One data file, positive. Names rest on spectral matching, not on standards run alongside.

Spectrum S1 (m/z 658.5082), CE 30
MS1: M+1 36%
59.0497 (1000) (C3H7O+)
89.0597 (884) (C4H9O2+)
85.1013 (621) (C6H13+)
71.0860 (617) (C5H11+)
57.0705 (471) (C4H9+)
658.5096 (436) (C33H72NO11+ (precursor))
133.0857 (420) (C6H13O3+)
87.0441 (285) (C4H7O2+)
117.0909 (284) (C6H13O2+)
177.1120 (159) (C8H17O4+)
57.0341 (150) (C3H5O+)
73.0652 (114) (C4H9O+)
141.1636 (114) (C10H21+)
641.4838 (110) (C33H69O11+ (NH3 lost))
221.1384 (109) (C10H21O5+)
110.0362 (103) (C6H6O2+•)
175.1324 (93) (C9H19O3+)
115.0754 (86) (C6H11O2+)
99.1168 (83) (C7H15+)
367.2311 (73)
103.0753 (72) (C5H11O2+)
67.9069 (70)
73.0288 (69) (C3H5O2+)
273.2427 (67) (C16H33O3+)
193.0497 (65) (C10H9O4+)
117.0543 (63) (C5H9O3+)
101.0593 (56) (C5H9O2+)
131.0704 (54) (C6H11O3+)
327.2021 (51) (C14H31O8+)
83.0859 (47) (C6H11+)
99.0804 (43) (C6H11O+)
206.0583 (40)
69.0704 (39)
101.0962 (39)
233.1747 (38)
283.1760 (37)
Annotation: C33H72NO11+; most likely C33H68O11 as [M+NH4]+. No structure assigned. Likely class: Organooxygen compounds. Estimated probability 0.93. tR 860 s.
Candidates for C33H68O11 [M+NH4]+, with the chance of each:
  CCCCCCCCCCOCC(C)OCC(C)OCC(C)OCCOCCOCCOCCOCCOCCOCCO (49%)
  other (51%)

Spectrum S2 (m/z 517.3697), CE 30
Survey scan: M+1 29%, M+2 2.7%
517.3703 (1000) (C26H54NaO8+ (precursor))
59.0497 (26) (C3H7O+)
119.0853 (13) (C9H11+)
89.0598 (7) (C4H9O2+)
117.0910 (5) (C6H13O2+)
Annotation: C26H54NaO8+; most likely C26H54O8 as [M+Na]+. No structure assigned. This ion alone may not settle the call. Estimated probability 0.91. tR 863 s.

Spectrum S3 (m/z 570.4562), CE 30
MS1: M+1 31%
85.1013 (1000) (C6H13+)
71.0860 (991) (C5H11+)
89.0597 (915) (C4H9O2+)
59.0497 (728) (C3H7O+)
57.0705 (710) (C4H9+)
133.0858 (525) (C6H13O3+)
117.0546 (286) (C5H9O3+)
117.0909 (211) (C6H13O2+)
553.4317 (208) (C29H61O9+ (NH3 lost))
141.1637 (178) (C10H21+)
87.0442 (166) (C4H7O2+)
177.1120 (126) (C8H17O4+)
99.1167 (113) (C7H15+)
103.0752 (104) (C5H11O2+)
273.2423 (104) (C16H33O3+)
221.1382 (103) (C10H21O5+)
73.0652 (92) (C4H9O+)
175.1326 (91) (C9H19O3+)
115.0751 (81) (C6H11O2+)
239.1485 (80) (C10H23O6+)
279.1802 (79) (C13H27O6+)
297.1901 (70) (C13H29O7+)
101.0597 (65) (C5H9O2+)
355.2329 (57) (C16H35O8+)
57.0341 (57) (C3H5O+)
68.0604 (56)
83.0856 (53) (C6H11+)
131.0702 (48) (C6H11O3+)
495.3912 (46)
379.3044 (45) (C20H43O6+ (C9H21NO3 lost))
69.0704 (40) (C5H9+)
355.1959 (33)
554.4352 (32)
87.0806 (32)
337.2221 (30)
437.3488 (29)
Annotation: C29H64NO9+; most likely C29H60O9 as [M+NH4]+. No structure assigned. Estimated probability 0.96. tR 864 s.
Candidates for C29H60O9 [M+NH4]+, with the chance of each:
  CCCCCCCCCCOCC(C)OCC(C)OCC(C)OCCOCCOCCOCCOCCO (in silico) (21%)
  other (79%)

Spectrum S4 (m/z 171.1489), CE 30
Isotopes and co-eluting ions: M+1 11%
89.0710 (1000) (C3H9N2O+ (C6H10 lost))
171.1491 (991) (C9H19N2O+ (precursor))
72.0449 (770) (C3H6NO+ (C6H13N lost))
83.0858 (204) (C6H11+ (C3H8N2O lost))
55.0548 (68) (C4H7+ (C5H12N2O lost))
73.0480 (25)
129.9359 (23)
Annotation: C9H19N2O+; most likely C9H18N2O as [M+H]+. No structure assigned. Estimated probability 0.91. tR 864 s.
Candidates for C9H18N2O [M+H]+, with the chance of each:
  3-Cyclohexyl-1,1-dimethylurea, CN(C)C(=O)NC1CCCCC1 (28%)
  other (72%)

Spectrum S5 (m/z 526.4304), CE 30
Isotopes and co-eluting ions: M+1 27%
89.0597 (1000)
85.1012 (995) (C6H13+)
71.0859 (987) (C5H11+)
57.0704 (730) (C4H9+)
59.0497 (598) (C3H7O+)
509.4033 (390) (C27H57O8+ (NH3 lost))
133.0858 (229)
141.1635 (205) (C10H21+)
177.1120 (200)
526.4271 (157) (C27H60NO8+ (precursor))
117.0546 (138) (C5H9O3+)
235.1541 (131) (C11H23O5+)
87.0440 (125) (C4H7O2+)
99.1167 (120) (C7H15+)
103.0752 (117) (C5H11O2+)
311.2057 (104) (C14H31O7+)
131.1065 (101) (C7H15O2+)
117.0908 (98) (C6H13O2+)
451.3634 (91) (C24H51O7+ (C3H9NO lost))
83.0855 (80) (C6H11+)
253.1645 (78) (C11H25O6+)
73.0652 (78) (C4H9O+)
341.3043 (66)
195.1225 (60) (C8H19O5+)
510.4070 (57)
88.0393 (54)
115.0754 (51) (C6H11O2+)
175.1327 (49) (C9H19O3+)
69.0704 (46) (C5H9+)
67.9779 (44)
293.1949 (44)
273.2430 (44) (C16H33O3+)
147.1014 (42) (C7H15O3+)
131.0700 (42) (C6H11O3+)
101.0597 (39)
311.1700 (38)
Annotation: C27H60NO8+; most likely C27H56O8 as [M+NH4]+. No structure assigned. Estimated probability 0.93. tR 867 s.
Candidates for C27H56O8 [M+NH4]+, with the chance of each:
  CCCCCCCCCCOCC(C)OCC(C)OCC(C)OCCOCCOCCOCCO (in silico) (18%)
  other (82%)

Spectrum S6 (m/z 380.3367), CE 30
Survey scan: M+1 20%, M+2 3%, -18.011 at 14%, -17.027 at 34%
71.0859 (1000) (C5H11+)
85.1013 (976) (C6H13+)
363.3106 (912) (C20H43O5+ (NH3 lost))
89.0597 (807)
57.0705 (733) (C4H9+)
195.1225 (365) (C8H19O5+ (C12H27N lost))
223.1537 (349) (C10H23O5+ (C10H23N lost))
59.0498 (342) (C3H7O+)
72.0812 (334)
118.0862 (225)
141.1640 (220) (C10H21+)
147.1017 (160) (C7H15O3+)
99.1167 (150) (C7H15+)
117.0908 (141) (C6H13O2+)
133.0856 (117)
165.1125 (106) (C7H17O4+)
364.3143 (84)
107.0702 (74) (C4H11O3+)
83.0857 (67) (C6H11+)
55.0548 (64) (C4H7+)
97.1009 (59) (C7H13+)
69.0703 (54) (C5H9+)
205.1428 (53) (C10H21O4+ (C10H25NO lost))
95.0854 (51) (C7H11+)
151.0957 (49) (C6H15O4+)
86.1043 (43)
218.9479 (42)
155.1094 (40)
Annotation: Composition C20H46NO5+; not identified further. Estimated probability 0.98. tR 869 s.

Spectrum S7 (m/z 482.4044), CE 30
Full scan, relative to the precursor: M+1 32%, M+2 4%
59.0497 (1000) (C3H7O+)
85.1012 (400) (C6H13+)
71.0859 (368) (C5H11+)
57.0704 (290) (C4H9+)
117.0908 (252) (C6H13O2+)
89.0596 (251)
465.3786 (189) (C25H53O7+ (NH3 lost))
133.0857 (188)
175.1327 (137) (C9H19O3+)
87.0440 (111) (C4H7O2+)
57.0341 (100) (C3H5O+)
141.1635 (100) (C10H21+)
103.0752 (87) (C5H11O2+)
191.1276 (75) (C9H19O4+)
115.0752 (62) (C6H11O2+)
233.1747 (57) (C12H25O4+)
99.1166 (56) (C7H15+)
273.2415 (54)
267.1802 (45) (C12H27O6+)
108.0856 (43)
407.3390 (39)
99.0802 (35)
209.1383 (33)
117.0544 (28)
83.0857 (27)
466.3832 (27)
325.2202 (27)
137.1065 (27)
291.2179 (23)
69.0704 (20)
249.1699 (20)
Annotation: C25H56NO7+; most likely C25H52O7 as [M+NH4]+. No structure assigned. Likely class: Organooxygen compounds. Estimated probability 0.96. tR 870 s.
Candidates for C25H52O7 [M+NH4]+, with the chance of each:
  CCCCCCCCCCOCC(C)OCC(C)OCC(C)OCCOCCOCCO (in silico) (21%)
  CCCCCCCCCCCCCOCCOCCOCCOCCOCCOCCO (3%)
  other (76%)

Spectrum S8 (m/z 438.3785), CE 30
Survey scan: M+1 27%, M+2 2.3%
85.1013 (1000) (C6H13+)
71.0859 (939) (C5H11+)
89.0597 (624)
421.3521 (621) (C23H49O6+ (NH3 lost))
57.0704 (620) (C4H9+)
59.0497 (473) (C3H7O+)
147.1015 (200) (C7H15O3+)
141.1637 (188) (C10H21+)
99.1167 (141) (C7H15+)
281.1962 (125) (C13H29O6+ (C10H23N lost))
205.1430 (119) (C10H21O4+)
223.1539 (102) (C10H23O5+)
117.0908 (101) (C6H13O2+)
103.0752 (94) (C5H11O2+)
67.9390 (73)
422.3565 (71)
87.0442 (56) (C4H7O2+)
239.1490 (55) (C10H23O6+ (C13H29N lost))
83.0858 (48) (C6H11+)
131.1063 (44) (C7H15O2+)
67.9429 (37)
101.0958 (37)
438.3816 (37) (C23H52NO6+ (precursor))
257.2468 (36)
363.3125 (35)
165.1120 (35)
117.0544 (35)
133.0854 (35)
69.0704 (31)
199.2059 (30)
57.0341 (26)
107.0701 (25)
86.1045 (25)
189.1486 (23)
73.0652 (22)
263.1856 (22)
Annotation: C23H52NO6+; most likely C23H48O6 as [M+NH4]+. No structure assigned. Estimated probability 0.96. tR 875 s.
Candidates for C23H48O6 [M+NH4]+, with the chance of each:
  CCCCCCCCCCOCC(C)OCC(C)OCC(C)OCCOCCO (in silico) (16%)
  other (84%)

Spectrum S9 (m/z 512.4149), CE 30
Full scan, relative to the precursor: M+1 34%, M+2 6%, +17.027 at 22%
59.0497 (1000) (C3H7O+)
85.1013 (828) (C6H13+)
71.0859 (815) (C5H11+)
89.0597 (805) (C4H9O2+)
133.0857 (610) (C6H13O3+)
57.0705 (601) (C4H9+)
512.4152 (347) (C26H58NO8+ (precursor))
115.0754 (333) (C6H11O2+)
87.0441 (289) (C4H7O2+)
495.3893 (255) (C26H55O8+ (NH3 lost))
297.1902 (255) (C13H29O7+)
67.9129 (226)
117.0907 (220) (C6H13O2+)
141.1637 (159) (C10H21+)
103.0752 (152) (C5H11O2+)
239.1495 (148) (C10H23O6+)
327.2024 (132) (C14H31O8+ (C12H27N lost))
101.0598 (128) (C5H9O2+)
57.0340 (113) (C3H5O+)
99.1167 (111) (C7H15+)
177.1121 (107) (C8H17O4+)
221.1385 (100) (C10H21O5+)
131.0699 (96) (C6H11O3+)
175.1325 (96) (C9H19O3+)
279.1809 (88) (C13H27O6+)
97.0648 (86) (C6H9O+)
233.1741 (72) (C12H25O4+)
355.2325 (67) (C16H35O8+ (C10H23N lost))
256.2621 (66)
283.2634 (53)
73.0652 (49) (C4H9O+)
83.0858 (49) (C6H11+)
173.1171 (45) (C9H17O3+)
69.0702 (42) (C5H9+)
55.0548 (38)
111.1165 (38)
Annotation: C26H58NO8+; most likely C26H54O8 as [M+NH4]+. No structure assigned. Likely class: Organooxygen compounds. Estimated probability 0.97. tR 875 s.
Candidates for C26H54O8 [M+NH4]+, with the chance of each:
  CCCCCCCCCCOCC(C)OCC(C)OCCOCCOCCOCCOCCO (in silico) (20%)
  Dodecylheptaglycol, CCCCCCCCCCCCOCCOCCOCCOCCOCCOCCOCCO (3%)
  other (77%)

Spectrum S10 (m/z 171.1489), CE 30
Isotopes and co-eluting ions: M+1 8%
171.1490 (1000) (C9H19N2O+ (precursor))
89.0709 (875) (C3H9N2O+ (C6H10 lost))
72.0448 (602) (C3H6NO+ (C6H13N lost))
83.0856 (178) (C6H11+ (C3H8N2O lost))
55.0549 (70) (C4H7+ (C5H12N2O lost))
157.0805 (31)
123.0605 (31)
Annotation: C9H19N2O+; most likely C9H18N2O as [M+H]+. No structure assigned. Estimated probability 0.90. tR 883 s.
Candidates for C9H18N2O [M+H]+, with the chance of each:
  3-Cyclohexyl-1,1-dimethylurea, CN(C)C(=O)NC1CCCCC1 (28%)
  other (72%)

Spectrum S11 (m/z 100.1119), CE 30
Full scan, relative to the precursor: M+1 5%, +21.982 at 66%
83.0856 (1000) (C6H11+ (NH3 lost))
55.0548 (765) (C4H7+ (C2H7N lost))
100.1120 (378) (C6H14N+ (precursor))
72.0811 (112) (C4H10N+ (C2H4 lost))
84.0890 (92)
56.0501 (66) (C3H6N+ (C3H8 lost))
Annotation: C6H14N+; most likely C6H13N as [M+H]+. No structure assigned. Estimated probability 0.87. tR 885 s.
Candidates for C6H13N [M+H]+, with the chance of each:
  Cyclohexylamine, NC1CCCCC1 (12%)
  2,2,3,3-tetramethylaziridine, CC1(C)NC1(C)C (4%)
  other (84%)

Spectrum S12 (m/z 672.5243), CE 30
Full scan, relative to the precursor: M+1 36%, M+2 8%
59.0497 (1000) (C3H7O+)
89.0596 (683) (C4H9O2+)
71.0859 (540) (C5H11+)
85.1012 (505) (C6H13+)
57.0704 (440) (C4H9+)
133.0857 (338) (C6H13O3+)
672.5245 (317) (C34H74NO11+ (precursor))
87.0441 (259) (C4H7O2+)
117.0908 (240) (C6H13O2+)
57.0340 (151) (C3H5O+)
177.1118 (146) (C8H17O4+)
110.0361 (104) (C6H6O2+•)
103.0752 (95) (C5H11O2+)
115.0751 (95) (C6H11O2+)
101.0597 (92) (C5H9O2+)
175.1328 (90) (C9H19O3+)
73.0652 (76) (C4H9O+)
141.1634 (72) (C10H21+)
99.1165 (68) (C7H15+)
193.0485 (68) (C10H9O4+)
283.1750 (68) (C12H27O7+)
73.0287 (64) (C3H5O2+)
68.0863 (54)
99.0803 (50) (C6H11O+)
655.4966 (47) (C34H71O11+ (NH3 lost))
206.0573 (45)
60.0530 (40)
323.2053 (40)
237.0757 (39)
88.0231 (38)
221.1382 (35)
83.0857 (34)
131.0697 (33)
80.0547 (33)
233.1748 (32)
149.0234 (30)
Annotation: C34H74NO11+; most likely C34H70O11 as [M+NH4]+. No structure assigned. Estimated probability 0.92. tR 886 s.
Candidates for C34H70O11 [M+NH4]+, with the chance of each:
  CCCCCCCCCCOCC(C)OCC(C)OCC(C)OCC(C)OCCOCCOCCOCCOCCOCCO (in silico) (18%)
  other (82%)

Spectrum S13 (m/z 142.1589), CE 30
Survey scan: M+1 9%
142.1588 (1000) (C9H20N+ (precursor))
83.0857 (487) (C6H11+ (C3H9N lost))
69.0706 (170) (C5H9+ (C4H11N lost))
133.9111 (122)
56.9033 (113)
Annotation: Composition C9H20N+; not identified further. Estimated probability 1.00. tR 887 s.

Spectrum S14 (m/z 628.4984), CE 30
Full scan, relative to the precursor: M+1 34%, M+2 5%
85.1013 (1000) (C6H13+)
71.0860 (853) (C5H11+)
57.0705 (737) (C4H9+)
59.0497 (661) (C3H7O+)
133.0858 (576) (C6H13O3+)
89.0597 (564) (C4H9O2+)
628.4993 (487) (C32H70NO10+ (precursor))
117.0909 (279) (C6H13O2+)
141.1638 (278) (C10H21+)
103.0752 (211) (C5H11O2+)
611.4753 (203)
99.1168 (141) (C7H15+)
87.0443 (131) (C4H7O2+)
68.0885 (125)
297.1914 (122) (C13H29O7+)
175.1331 (115) (C9H19O3+)
221.1383 (110) (C10H21O5+)
279.1800 (104) (C13H27O6+)
177.1122 (99) (C8H17O4+)
239.1490 (94) (C10H23O6+)
355.2329 (79) (C16H35O8+)
243.2323 (72) (C15H31O2+)
57.0341 (70) (C3H5O+)
337.2184 (66)
73.0653 (55) (C4H9O+)
199.2062 (54) (C13H27O+)
191.1282 (53) (C9H19O4+)
235.1545 (53) (C11H23O5+)
101.0963 (52) (C6H13O+)
257.2470 (50) (C16H33O2+)
69.0703 (50) (C5H9+)
68.0925 (49)
495.3898 (48) (C26H55O8+ (C6H15NO2 lost))
131.0698 (47) (C6H11O3+)
83.0855 (47) (C6H11+)
413.2733 (45) (C19H41O9+)
Annotation: C32H70NO10+; most likely C32H66O10 as [M+NH4]+. No structure assigned. Estimated probability 0.94. tR 887 s.
Candidates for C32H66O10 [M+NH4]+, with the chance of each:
  CCCCCCCCCCOCC(C)OCC(C)OCC(C)OCC(C)OCCOCCOCCOCCOCCO (in silico) (17%)
  other (83%)

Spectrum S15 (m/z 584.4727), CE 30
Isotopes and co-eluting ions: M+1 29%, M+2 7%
85.1013 (1000) (C6H13+)
71.0860 (939) (C5H11+)
57.0705 (718) (C4H9+)
89.0597 (714) (C4H9O2+)
59.0497 (674) (C3H7O+)
567.4486 (241) (C30H63O9+ (NH3 lost))
141.1637 (190) (C10H21+)
133.0860 (182) (C6H13O3+)
177.1122 (175) (C8H17O4+)
235.1539 (168) (C11H23O5+)
117.0910 (155) (C6H13O2+)
87.0441 (154) (C4H7O2+)
103.0754 (131) (C5H11O2+)
99.1167 (120) (C7H15+)
67.8956 (107)
131.1065 (94) (C7H15O2+)
73.0651 (91) (C4H9O+)
293.1958 (83) (C14H29O6+)
57.0341 (81) (C3H5O+)
369.2469 (80) (C17H37O8+)
69.0704 (79) (C5H9+)
253.1642 (71) (C11H25O6+)
311.2057 (63) (C14H31O7+)
175.1328 (57) (C9H19O3+)
101.0595 (55) (C5H9O2+)
147.1013 (52) (C7H15O3+)
199.2057 (47) (C13H27O+)
86.1047 (43)
568.4510 (43)
393.3219 (42) (C21H45O6+ (C9H21NO3 lost))
97.1015 (40)
256.2649 (36)
195.1218 (36)
67.8996 (36)
87.0808 (34)
83.0857 (33)
Annotation: C30H66NO9+; most likely C30H62O9 as [M+NH4]+. No structure assigned. Likely class: Organooxygen compounds. Estimated probability 0.94. tR 889 s.
Candidates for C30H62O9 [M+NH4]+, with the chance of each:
  CCCCCCCCCCOCC(C)OCC(C)OCC(C)OCC(C)OCCOCCOCCOCCO (in silico) (22%)
  other (78%)

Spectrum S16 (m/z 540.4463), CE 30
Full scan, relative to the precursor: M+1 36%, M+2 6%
71.0860 (1000) (C5H11+)
85.1014 (999) (C6H13+)
57.0705 (767) (C4H9+)
59.0497 (711) (C3H7O+)
133.0858 (432)
89.0597 (404)
523.4197 (338) (C28H59O8+ (NH3 lost))
141.1638 (248) (C10H21+)
311.2946 (236)
540.4459 (217) (C28H62NO8+ (precursor))
103.0754 (206) (C5H11O2+)
87.0442 (200) (C4H7O2+)
117.0910 (192) (C6H13O2+)
256.2617 (172)
191.1278 (170) (C9H19O4+)
99.1169 (136) (C7H15+)
249.1694 (131) (C12H25O5+)
273.2436 (96)
175.1334 (86) (C9H19O3+)
69.0705 (79) (C5H9+)
88.0760 (75)
115.0754 (73) (C6H11O2+)
209.1378 (71) (C9H21O5+)
257.2473 (68) (C16H33O2+)
101.0960 (67) (C6H13O+)
57.0341 (66) (C3H5O+)
102.0912 (61)
83.0859 (57) (C6H11+)
325.2234 (57)
267.1790 (49) (C12H27O6+)
465.3849 (46)
327.2024 (43) (C14H31O8+)
302.0006 (42)
94.8779 (40)
54.0580 (40)
97.1013 (39)
Annotation: C28H62NO8+; most likely C28H58O8 as [M+NH4]+. No structure assigned. Likely class: Organooxygen compounds. Estimated probability 0.94. tR 892 s.
Candidates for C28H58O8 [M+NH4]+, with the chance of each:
  CCCCCCCCCCOCC(C)OCC(C)OCC(C)OCC(C)OCCOCCOCCO (in silico) (22%)
  other (78%)

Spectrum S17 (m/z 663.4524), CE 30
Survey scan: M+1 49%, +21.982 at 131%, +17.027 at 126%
495.2652 (1000) (C30H40O4P+ (C12H24 lost))
663.4527 (647) (C42H64O4P+ (precursor))
439.2028 (580) (C26H32O4P+)
607.3906 (575) (C38H56O4P+ (C4H8 lost))
383.1403 (572) (C22H24O4P+)
327.0779 (535) (C18H16O4P+)
59.0497 (330)
551.3274 (298) (C34H48O4P+ (C8H16 lost))
57.0704 (259)
496.2696 (100)
608.3950 (96)
89.0597 (91)
117.0907 (70)
87.0440 (67)
67.9652 (54)
55.0296 (53)
57.0340 (52)
384.1450 (49)
110.0362 (48)
440.2041 (43)
251.0468 (42)
115.0751 (39)
328.0815 (38)
133.0857 (38)
147.1165 (38)
175.1324 (31)
552.3307 (27)
307.1102 (22)
193.0489 (21)
Annotation: Tentative: Tris(2,4-di-tert-butylphenyl)phosphate (C42H63O4P, [M+H]+), CC(C)(C)c1ccc(OP(=O)(Oc2ccc(C(C)(C)C)cc2C(C)(C)C)Oc2ccc(C(C)(C)C)cc2C(C)(C)C)c(C(C)(C)C)c1, or a close isomer. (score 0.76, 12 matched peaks). tR 898 s.

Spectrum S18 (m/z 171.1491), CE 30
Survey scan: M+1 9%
171.1488 (1000) (C9H19N2O+ (precursor))
89.0708 (913) (C3H9N2O+ (C6H10 lost))
72.0448 (625) (C3H6NO+ (C6H13N lost))
83.0855 (190) (C6H11+ (C3H8N2O lost))
55.0548 (62) (C4H7+ (C5H12N2O lost))
144.8391 (51)
Annotation: C9H19N2O+; most likely C9H18N2O as [M+H]+. No structure assigned. Estimated probability 0.90. tR 899 s.
Candidates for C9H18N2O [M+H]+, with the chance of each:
  3-Cyclohexyl-1,1-dimethylurea, CN(C)C(=O)NC1CCCCC1 (28%)
  other (72%)

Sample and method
MS platform: Thermo Scientific Q Exactive Plus
Repository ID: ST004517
